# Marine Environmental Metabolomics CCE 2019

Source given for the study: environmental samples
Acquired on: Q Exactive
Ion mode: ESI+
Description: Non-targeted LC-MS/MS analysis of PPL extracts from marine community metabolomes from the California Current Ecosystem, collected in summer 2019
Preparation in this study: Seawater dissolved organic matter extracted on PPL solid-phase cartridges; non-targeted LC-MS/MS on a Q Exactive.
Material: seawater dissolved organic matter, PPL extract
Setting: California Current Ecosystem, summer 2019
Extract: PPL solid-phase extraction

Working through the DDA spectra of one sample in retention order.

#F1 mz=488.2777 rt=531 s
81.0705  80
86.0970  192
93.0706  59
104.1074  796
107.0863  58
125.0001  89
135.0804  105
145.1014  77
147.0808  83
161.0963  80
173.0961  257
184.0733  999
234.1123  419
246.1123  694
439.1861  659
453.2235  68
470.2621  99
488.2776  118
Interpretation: Level 3: LPC 16:4 | C24H42NO7P | [M+H]+.
Fragment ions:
- 81.0705: C6H9+
- 86.0970: C5H12N+
- 93.0706: C7H9+
- 104.1074: C5H14NO+
- 107.0863: C8H11+
- 125.0001: C2H6O4P+
- 135.0804: C9H11O+
- 145.1014: C11H13+
- 147.0808: C10H11O+
- 161.0963: C11H13O+
- 173.0961: C12H13O+
- 184.0733: C5H15NO4P+
- 234.1123: C13H16NO3+
- 246.1123: C14H16NO3+
- 488.2776: C24H43NO7P+ precursor

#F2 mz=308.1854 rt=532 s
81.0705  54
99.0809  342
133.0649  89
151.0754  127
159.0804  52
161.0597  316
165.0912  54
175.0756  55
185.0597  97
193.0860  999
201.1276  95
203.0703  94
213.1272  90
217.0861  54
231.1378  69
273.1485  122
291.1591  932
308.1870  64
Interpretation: Ion formula C17H26NO4+; adduct and structure open. Estimated probability 1.00.
Fragment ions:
- 81.0705: C6H9+
- 99.0809: C6H11O+
- 133.0649: C9H9O+ (loss of C8H17NO3)
- 151.0754: C9H11O2+ (loss of C8H15NO2)
- 159.0804: C11H11O+ (loss of C6H15NO3)
- 161.0597: C10H9O2+ (loss of C7H17NO2)
- 165.0912: C10H13O2+ (loss of C7H13NO2)
- 175.0756: C11H11O2+ (loss of C6H15NO2)
- 193.0860: C11H13O3+ (loss of C6H13NO)
- 201.1276: C14H17O+ (loss of C3H9NO3)
- 213.1272: C15H17O+ (loss of C2H9NO3)
- 231.1378: C15H19O2+ (loss of C2H7NO2)
- 273.1485: C17H21O3+ (loss of H2O + NH3)
- 291.1591: C17H23O4+ (loss of NH3)
- 308.1870: C17H26NO4+ precursor

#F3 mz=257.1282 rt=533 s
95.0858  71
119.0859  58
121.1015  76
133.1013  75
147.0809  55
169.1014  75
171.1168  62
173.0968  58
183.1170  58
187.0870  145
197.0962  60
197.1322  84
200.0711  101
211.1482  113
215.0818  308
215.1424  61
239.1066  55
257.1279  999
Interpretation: Ion formula C15H17N2O2+; adduct and structure open. Estimated probability 0.99.
Fragment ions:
- 95.0858: C7H11+ (loss of C8H6N2O2)
- 119.0859: C9H11+ (loss of C6H6N2O2)
- 121.1015: C9H13+ (loss of C6H4N2O2)
- 133.1013: C10H13+ (loss of C5H4N2O2)
- 147.0809: C10H11O+ (loss of C5H6N2O)
- 169.1014: C13H13+ (loss of C2H4N2O2)
- 171.1168: C13H15+ (loss of C2H2N2O2)
- 173.0968: C12H13O+ (loss of C3H4N2O)
- 183.1170: C14H15+ (loss of CH2N2O2)
- 187.0870: C11H11N2O+ (loss of C4H6O)
- 197.0962: C14H13O+ (loss of CH4N2O)
- 200.0711: C12H10NO2+ (loss of C3H7N)
- 215.0818: C12H11N2O2+ (loss of C3H6)
- 257.1279: C15H17N2O2+ precursor

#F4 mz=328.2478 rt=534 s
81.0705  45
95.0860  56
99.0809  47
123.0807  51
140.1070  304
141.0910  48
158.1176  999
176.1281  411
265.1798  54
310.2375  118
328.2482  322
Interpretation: Level 3: C18H33NO4 | [M+H]+ | CC(C)CC1NC(=O)CCCCCCCC(C)OC(=O)CC1O or isomer.
Fragment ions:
- 123.0807: C8H11O+
- 140.1070: C8H14NO+ (loss of C10H20O3)
- 158.1176: C8H16NO2+ (loss of C10H18O2)
- 176.1281: C8H18NO3+ (loss of C10H16O)
- 328.2482: C18H34NO4+ precursor

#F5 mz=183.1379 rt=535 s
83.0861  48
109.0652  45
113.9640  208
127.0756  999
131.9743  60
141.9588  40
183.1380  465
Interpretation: Likely formula C11H18O2 ([M+H]+, ion C11H19O2+). Estimated probability 0.92.
Fragment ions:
- 83.0861: C6H11+ (loss of C5H8O2)
- 109.0652: C7H9O+ (loss of C4H10O)
- 127.0756: C7H11O2+ (loss of C4H8)
- 183.1380: C11H19O2+ precursor

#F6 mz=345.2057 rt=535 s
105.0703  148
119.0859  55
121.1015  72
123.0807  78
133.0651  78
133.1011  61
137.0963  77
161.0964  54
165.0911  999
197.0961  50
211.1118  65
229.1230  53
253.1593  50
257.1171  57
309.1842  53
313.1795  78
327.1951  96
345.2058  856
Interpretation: Ion formula C21H29O4+; adduct and structure open. Estimated probability 1.00.
Fragment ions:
- 105.0703: C8H9+
- 119.0859: C9H11+
- 121.1015: C9H13+
- 123.0807: C8H11O+
- 133.0651: C9H9O+
- 133.1011: C10H13+
- 137.0963: C9H13O+
- 161.0964: C11H13O+ (loss of C10H16O3)
- 165.0911: C10H13O2+ (loss of C11H16O2)
- 197.0961: C14H13O+ (loss of C7H16O3)
- 211.1118: C15H15O+ (loss of C6H14O3)
- 229.1230: C15H17O2+ (loss of C6H12O2)
- 253.1593: C18H21O+ (loss of C3H8O3)
- 257.1171: C16H17O3+ (loss of C5H12O)
- 345.2058: C21H29O4+ precursor

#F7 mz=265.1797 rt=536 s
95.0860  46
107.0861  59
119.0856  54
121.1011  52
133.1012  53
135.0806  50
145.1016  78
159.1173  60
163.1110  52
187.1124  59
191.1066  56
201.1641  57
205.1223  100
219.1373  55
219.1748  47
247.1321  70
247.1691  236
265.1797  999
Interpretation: Ion formula C16H25O3+; adduct and structure open. Estimated probability 0.99.
Fragment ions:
- 95.0860: C7H11+ (loss of C9H14O3)
- 107.0861: C8H11+ (loss of C8H14O3)
- 119.0856: C9H11+ (loss of C7H14O3)
- 121.1011: C9H13+ (loss of C7H12O3)
- 133.1012: C10H13+ (loss of C6H12O3)
- 135.0806: C9H11O+ (loss of C7H14O2)
- 145.1016: C11H13+ (loss of C5H12O3)
- 159.1173: C12H15+ (loss of C4H10O3)
- 187.1124: C13H15O+ (loss of C3H10O2)
- 191.1066: C12H15O2+ (loss of C4H10O)
- 201.1641: C15H21+ (loss of CH2O2 + H2O)
- 205.1223: C13H17O2+ (loss of C3H8O)
- 219.1748: C15H23O+ (loss of CH2O2)
- 247.1691: C16H23O2+ (loss of H2O)
- 265.1797: C16H25O3+ precursor

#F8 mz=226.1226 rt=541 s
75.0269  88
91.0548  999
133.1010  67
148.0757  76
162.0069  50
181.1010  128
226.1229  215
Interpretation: Ion formula C15H16NO+; adduct and structure open. Estimated probability 1.00.
Fragment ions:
- 91.0548: C7H7+ (loss of C8H9NO)
- 133.1010: C10H13+ (loss of C5H3NO)
- 148.0757: C9H10NO+ (loss of C6H6)
- 181.1010: C14H13+ (loss of CH3NO)
- 226.1229: C15H16NO+ precursor
